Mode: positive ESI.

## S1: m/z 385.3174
57.070 3 (C4H9+), 60.056 5, 70.065 21 (C4H8N+)
71.050 2 (C4H7O+), 71.069 1, 71.086 3 (C5H11+)
72.081 3 (C4H10N+), 81.071 1 (C6H9+), 85.102 2 (C6H13+)
95.085 3 (C7H11+), 97.077 1 (C5H9N2+), 109.102 2 (C8H13+)
112.087 13 (C5H10N3+), 113.071 4 (C5H9N2O+), 114.103 4 (C5H12N3+)
115.087 11 (C5H11N2O+), 116.071 19 (C5H10NO2+), 130.098 3 (C5H12N3O+)
157.110 2, 158.093 41 (C6H12N3O2+), 159.097 3
175.119 23 (C6H15N4O2+), 176.125 2, 228.236 2
325.285 3 (C19H37N2O2+ (CH4N2O lost)), 326.268 11 (C19H36NO3+ (CH5N3 lost)), 327.272 4
367.312 1, 368.290 10 (C20H38N3O3+ (NH3 lost)), 369.295 4
385.317 100 (precursor)
Identity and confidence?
[M+H]+ of C14:0 N-Acyl Arginine (C20H40N4O3); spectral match. C(CCCN=C(N)N)(NC(=O)CCCCCCCCCCCCC)C(=O)O Chain isomers are possible. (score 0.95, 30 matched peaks). Eluted at 4.8 min.

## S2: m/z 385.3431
67.055 8 (C5H7+), 71.086 4 (C5H11+), 79.054 6
81.070 5 (C6H9+), 84.081 100 (C5H10N+), 85.028 7
85.084 5, 91.054 5, 93.070 6
95.086 6 (C7H11+), 105.070 3, 119.086 3
129.102 76 (C6H13N2O+), 130.087 43 (C6H12NO2+), 131.089 3
147.113 25 (C6H15N2O2+), 367.333 3 (C22H43N2O2+ (H2O lost)), 385.344 52 (precursor)
Best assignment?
Lys-C16:0, C22H44N2O3, [M+H]+, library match (level 2). SMILES C(=O)(O)C(CCCCN)NC(=O)CCCCCCCCCCCCCCC Ambiguous: CCCCCCCCCCCCCCCC(=O)NCCCCC(N)C(=O)O fits too. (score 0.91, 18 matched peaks). Eluted at 5.0 min.

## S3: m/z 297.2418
55.055 10 (C4H7+), 57.071 13 (C4H9+), 67.055 30 (C5H7+)
69.034 10 (C4H5O+), 69.070 19 (C5H9+), 71.086 11 (C5H11+)
79.055 12 (C6H7+), 81.070 45 (C6H9+), 83.086 16 (C6H11+)
85.102 9 (C6H13+), 93.070 27 (C7H9+), 95.086 36 (C7H11+)
97.102 13 (C7H13+), 99.082 10 (C6H11O+), 107.086 34 (C8H11+)
109.101 29 (C8H13+), 113.097 8 (C7H13O+), 121.101 30 (C9H13+)
123.118 11, 131.087 8, 133.065 100 (C9H9O+)
133.102 5 (C10H13+), 134.070 10, 135.082 13
135.117 29 (C10H15+), 137.134 11, 147.118 7 (C11H15+)
149.098 9, 149.133 15 (C11H17+), 163.114 9
167.108 5, 223.096 12, 243.213 9
251.123 25, 261.225 10, 279.231 28 (C18H31O2+ (H2O lost))
Which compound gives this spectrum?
Composition C18H33O3+; not identified further. Estimated probability 1.00. Eluted at 4.8 min.

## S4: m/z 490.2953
60.081 4, 86.097 20 (C5H12N+), 104.107 55 (C5H14NO+)
125.000 6 (C2H6O4P+), 146.982 15, 184.074 100 (C5H15NO4P+)
285.242 6 (C17H33O3+), 431.218 5 (C21H36O7P+ (C3H9N lost)), 490.293 7 (precursor)
What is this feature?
Likely formula C24H44NO7P ([M+H]+, ion C24H45NO7P+). Likely class: Glycerophospholipids. Estimated probability 0.96. Eluted at 4.8 min.

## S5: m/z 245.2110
55.055 25 (C4H7+), 57.034 4, 57.070 32 (C4H9+)
67.055 18 (C5H7+), 69.070 56 (C5H9+), 71.086 33 (C5H11+)
79.055 5 (C6H7+), 81.070 37 (C6H9+), 83.086 35 (C6H11+)
85.101 24 (C6H13+), 93.071 19 (C7H9+), 95.085 39 (C7H11+)
97.066 15 (C6H9O+), 97.102 30 (C7H13+), 101.061 5 (C5H9O2+)
107.086 26 (C8H11+), 109.101 32 (C8H13+), 111.082 15 (C7H11O+)
111.118 7 (C8H15+), 121.101 39 (C9H13+), 122.106 5
123.118 7 (C9H15+), 124.087 100, 125.098 15
129.093 4, 135.117 40, 139.113 20
148.089 5, 149.133 24 (C11H17+ (C3H12O3 lost)), 153.129 7
155.145 5, 189.116 4, 191.180 44 (C14H23+ (3 H2O lost))
192.185 7, 209.194 24, 229.183 15
Best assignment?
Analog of FA 14:1; mass difference +18.0106, +H2O. Ion formula C14H29O3+. Suggests water added: a hydrated form, or a less dehydrated ion of the same compound. The formula is firmer than the structure. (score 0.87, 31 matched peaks). Eluted at 4.8 min.

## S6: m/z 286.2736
86.060 9 (C4H8NO+), 100.076 18 (C5H10NO+), 268.263 100 (C17H34NO+ (H2O lost))
269.267 24, 286.274 31 (precursor)
Which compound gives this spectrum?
Likely formula C17H35NO2 ([M+H]+, ion C17H36NO2+). Estimated probability 0.88. Eluted at 4.7 min.

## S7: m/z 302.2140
55.055 12 (C4H7+), 57.070 10 (C4H9+), 58.995 5 (C2H3S+)
60.045 4 (C2H6NO+), 67.055 12 (C5H7+), 69.070 31 (C5H9+)
71.086 5 (C5H11+), 76.022 11 (C2H6NS+), 81.070 28 (C6H9+)
83.086 28 (C6H11+), 86.097 4 (C5H12N+), 86.990 5 (C3H3OS+)
87.026 18 (C4H7S+), 88.076 8 (C4H10NO+), 95.086 29 (C7H11+)
97.101 25 (C7H13+), 101.042 21 (C5H9S+), 104.107 5 (C5H14NO+)
105.001 4 (C3H5O2S+), 106.086 6 (C4H12NO2+), 109.101 20 (C8H13+)
111.117 9 (C8H15+), 115.058 9 (C6H11S+), 116.053 4 (C5H10NS+)
122.027 6 (C3H8NO2S+), 123.117 11 (C9H15+), 179.180 4 (C13H23+)
184.074 8, 198.222 39 (C13H28N+), 199.225 7
213.167 20 (C13H25S+ (C3H7NO2 lost)), 240.099 4, 256.209 17 (C15H30NS+ (CH2O2 lost))
285.188 27 (C16H29O2S+ (NH3 lost)), 286.191 5, 302.214 100 (precursor)
Annotation?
Likely formula C16H31NO2S ([M+H]+, ion C16H32NO2S+). Estimated probability 0.96. Eluted at 5.0 min.
Structure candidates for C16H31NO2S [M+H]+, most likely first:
  2-dodecyl-1,3-thiazolidine-4-carboxylic acid, CCCCCCCCCCCCC1NC(C(=O)O)CS1 (0.44)
  CCCCCCCCCCC(C)C1NC(C(=O)O)CS1 (in silico) (0.04)
  other (0.52)

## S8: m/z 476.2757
55.055 4, 57.034 6 (C3H5O+), 62.061 5 (C2H8NO+)
67.055 18 (C5H7+), 69.070 5 (C5H9+), 79.054 7 (C6H7+)
81.070 22 (C6H9+), 91.054 4, 93.070 13 (C7H9+)
95.086 21 (C7H11+), 105.071 4, 107.086 11 (C8H11+)
109.101 10 (C8H13+), 119.086 46 (C9H11+), 120.089 5
121.102 9 (C9H13+), 133.102 3, 135.081 11 (C9H11O+)
135.117 5 (C10H15+), 147.119 3, 335.202 3
335.220 4 (C20H31O4+), 335.258 100 (C21H35O3+), 336.261 30
What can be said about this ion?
Lipid: LPE 18:3 (C23H42NO7P, [M+H]+). The chain is known only by its carbons and double bonds. Eluted at 4.9 min.

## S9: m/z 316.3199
57.070 11 (C4H9+), 69.071 1 (C5H9+), 70.065 4 (C4H8N+)
71.086 10 (C5H11+), 81.071 1, 85.101 7 (C6H13+)
88.076 13 (C4H10NO+), 95.086 2, 102.093 1
106.086 31 (C4H12NO2+), 107.091 1, 316.321 100 (precursor)
Identity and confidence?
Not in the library, but it fragments like 2,2'-(Tetradecylimino)diethanol (CCCCCCCCCCCCCCN(CCO)CCO) offset by +14.0157 = +CH2. Formula C19H41NO2, [M+H]+. The scaffold is a hypothesis. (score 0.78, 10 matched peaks). Eluted at 4.9 min.

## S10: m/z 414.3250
60.081 5 (C3H10N+), 85.028 44 (C4H5O2+), 95.086 3
119.086 100 (C9H11+), 120.089 8, 135.081 4 (C9H11O+)
414.323 21 (precursor)
Identity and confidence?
Composition C23H44NO5+; not identified further. Estimated probability 1.00. Eluted at 4.8 min.

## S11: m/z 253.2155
55.055 39 (C4H7+), 57.070 28 (C4H9+), 67.055 31 (C5H7+)
69.070 100 (C5H9+), 81.070 66 (C6H9+), 83.086 82 (C6H11+)
91.054 12 (C7H7+), 93.070 26 (C7H9+), 95.086 70 (C7H11+)
97.065 12 (C6H9O+), 97.101 88 (C7H13+), 105.071 16 (C8H9+)
107.086 25 (C8H11+), 109.101 39 (C8H13+), 111.117 34 (C8H15+)
119.086 27 (C9H11+), 121.101 46 (C9H13+), 123.117 26 (C9H15+)
133.101 37 (C10H13+), 135.117 43 (C10H15+), 137.096 13 (C9H13O+)
137.133 14 (C10H17+), 139.112 13 (C9H15O+), 147.117 34
149.133 12 (C11H17+), 151.112 14 (C10H15O+), 151.148 11 (C11H19+)
153.127 11 (C10H17O+), 161.135 32, 165.128 16 (C11H17O+ (C5H12O lost))
175.148 13 (C13H19+ (C3H10O2 lost)), 193.198 13, 217.195 73 (C16H25+ (2 H2O lost))
218.199 15, 235.206 42 (C16H27O+ (H2O lost)), 253.216 22 (precursor)
Identity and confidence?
Composition C16H29O2+; not identified further. Estimated probability 1.00. Eluted at 5.0 min.

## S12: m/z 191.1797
55.055 5 (C4H7+), 57.070 5 (C4H9+), 69.070 8 (C5H9+)
83.086 16 (C6H11+), 91.054 4 (C7H7+), 93.070 11 (C7H9+ (C7H14 lost))
95.086 5 (C7H11+ (C7H12 lost)), 105.070 5 (C8H9+ (C6H14 lost)), 105.963 3
107.086 26 (C8H11+ (C6H12 lost)), 109.101 5 (C8H13+ (C6H10 lost)), 119.086 12 (C9H11+ (C5H12 lost))
121.101 28 (C9H13+ (C5H10 lost)), 122.105 4, 133.101 4 (C10H13+ (C4H10 lost))
135.117 100 (C10H15+ (C4H8 lost)), 136.121 12, 149.133 10 (C11H17+ (C3H6 lost))
191.180 23 (precursor)
What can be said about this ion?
Composition C14H23+; not identified further. Estimated probability 1.00. Eluted at 4.7 min.

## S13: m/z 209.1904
55.055 5 (C4H7+), 57.070 20 (C4H9+), 59.050 8 (C3H7O+)
67.055 3, 69.070 11 (C5H9+), 71.086 3
81.070 8 (C6H9+), 83.049 5 (C5H7O+), 83.086 25 (C6H11+)
85.065 6 (C5H9O+), 85.101 18 (C6H13+), 93.070 6 (C7H9+)
95.086 47 (C7H11+), 96.089 5, 97.065 9 (C6H9O+)
97.101 6 (C7H13+), 107.086 24 (C8H11+), 109.101 25 (C8H13+)
111.081 11 (C7H11O+ (C7H14 lost)), 111.117 4 (C8H15+ (C6H10O lost)), 113.096 4 (C7H13O+ (C7H12 lost))
121.101 13 (C9H13+ (C5H12O lost)), 123.117 5 (C9H15+ (C5H10O lost)), 125.096 48 (C8H13O+ (C6H12 lost))
126.100 6, 135.117 38 (C10H15+ (C4H10O lost)), 136.120 5
139.112 5 (C9H15O+ (C5H10 lost)), 149.133 5 (C11H17+ (C3H8O lost)), 151.148 6 (C11H19+ (C3H6O lost))
153.128 88 (C10H17O+ (C4H8 lost)), 154.131 12, 167.143 14 (C11H19O+ (C3H6 lost))
191.180 11 (C14H23+ (H2O lost)), 209.190 100 (precursor)
Identity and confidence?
Composition C14H25O+; not identified further. Estimated probability 1.00. Eluted at 4.7 min.

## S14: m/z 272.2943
55.055 1, 57.070 14 (C4H9+), 62.060 30 (C2H8NO+)
67.055 1 (C5H7+), 69.070 1 (C5H9+), 71.086 11 (C5H11+)
81.070 2 (C6H9+), 83.086 2 (C6H11+), 85.101 7 (C6H13+)
86.097 1, 95.085 2 (C7H11+), 97.101 1 (C7H13+)
104.107 1 (C5H14NO+), 107.086 1, 121.101 2
163.148 3, 184.074 2, 240.100 1
255.231 4, 256.239 1, 272.295 100 (precursor)
What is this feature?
Likely formula C17H37NO ([M+H]+, ion C17H38NO+). Estimated probability 0.94. Eluted at 5.0 min.

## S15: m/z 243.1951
55.055 19 (C4H7+), 57.070 18 (C4H9+), 62.061 3
67.055 20 (C5H7+), 69.070 16 (C5H9+), 71.050 10 (C4H7O+)
71.086 15 (C5H11+), 79.055 6 (C6H7+), 81.070 54 (C6H9+)
83.086 66 (C6H11+), 85.065 7 (C5H9O+), 93.071 11 (C7H9+)
95.086 100 (C7H11+), 96.090 9, 97.101 40 (C7H13+)
99.081 4 (C6H11O+), 107.086 19 (C8H11+), 109.101 72 (C8H13+)
110.106 8, 111.082 11 (C7H11O+), 114.056 4
115.113 8, 119.087 4 (C9H11+), 121.102 7 (C9H13+)
123.117 36 (C9H15+), 124.122 4, 125.098 9
133.101 15 (C10H13+), 147.119 8, 149.134 9
179.180 18, 189.165 25 (C14H21+ (3 H2O lost)), 190.170 4
197.192 4, 207.177 4, 243.195 50 (precursor)
What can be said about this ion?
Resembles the [M+H]+ spectrum of FA 18:2;O (m/z 297.2424); the precursor differs by -C4H6. Formula C14H26O3, [M+H]+. Treat the relationship as a lead only. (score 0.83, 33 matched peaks). Eluted at 4.9 min.

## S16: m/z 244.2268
57.070 9 (C4H9+), 62.061 100 (C2H8NO+), 71.086 6 (C5H11+)
85.101 5, 95.086 5 (C7H11+), 109.101 4 (C8H13+)
226.217 3 (C14H28NO+ (H2O lost)), 227.201 12 (C14H27O2+ (NH3 lost)), 244.227 11 (precursor)
Identity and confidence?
N-lauroylethanolamine, C14H29NO2, [M+H]+, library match (level 2). SMILES CCCCCCCCCCCC(=O)NCCO Shorthand NAE 12:0. Chain isomers are possible. Eluted at 5.0 min.

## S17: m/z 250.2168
56.966 3, 57.071 8 (C4H9+), 59.050 6 (C3H7O+)
69.071 6 (C5H9+), 81.070 7 (C6H9+), 83.086 12 (C6H11+)
85.102 4, 93.071 6 (C7H9+), 95.081 4
95.087 15 (C7H11+), 97.102 4, 97.131 3
107.087 17 (C8H11+), 109.102 8 (C8H13+), 121.103 17
124.113 5, 126.009 3, 135.117 50 (C10H15+)
136.063 4, 137.135 4, 138.093 27
149.024 4, 149.133 4 (C11H17+), 152.145 15
165.131 4, 191.179 46 (C14H23+ (C2H5NO lost)), 194.156 4
208.206 100 (C14H26N+ (C2H2O lost)), 209.193 6, 209.212 16
226.927 5, 233.117 4, 250.216 34 (precursor)
Best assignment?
Composition C16H28NO+; not identified further. Estimated probability 0.99. Eluted at 4.8 min.

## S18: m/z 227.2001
55.055 33 (C4H7+), 57.070 64 (C4H9+), 67.055 22 (C5H7+)
69.070 100 (C5H9+), 71.086 44 (C5H11+), 79.054 12 (C6H7+)
81.070 47 (C6H9+), 83.086 72 (C6H11+), 85.066 8 (C5H9O+)
85.101 25 (C6H13+), 93.070 34 (C7H9+), 95.086 59 (C7H11+)
97.065 28 (C6H9O+), 97.101 48 (C7H13+), 99.082 8 (C6H11O+)
107.086 49 (C8H11+), 109.101 46 (C8H13+), 110.106 7
111.081 24 (C7H11O+), 111.117 26 (C8H15+), 115.077 8 (C6H11O2+)
121.101 55 (C9H13+), 122.106 8, 123.117 16 (C9H15+)
125.096 27 (C8H13O+), 135.082 8, 135.117 64
136.122 10, 139.112 27 (C9H15O+ (C5H12O lost)), 149.133 31 (C11H17+ (C3H10O2 lost))
153.130 17, 184.209 21, 191.180 74 (C14H23+ (2 H2O lost))
192.184 16, 209.190 27 (C14H25O+ (H2O lost)), 227.204 8
Identity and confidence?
Composition C14H27O2+; not identified further. Estimated probability 1.00. Eluted at 4.9 min.

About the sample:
Sample origin: Mus musculus
Instrument: Q-Exactive
Preparation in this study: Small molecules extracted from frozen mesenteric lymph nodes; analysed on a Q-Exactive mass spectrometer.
Material: mesenteric lymph node
Time: 6 weeks
Latitude and longitude as deposited: 32.84 N, 117.26 W
Medium: high-fat diet
Treatment: IHH exposure in chamber
Genotype: LDLR knockout
Dataset: Mouse Mesenteric Lymph Node Metabolites
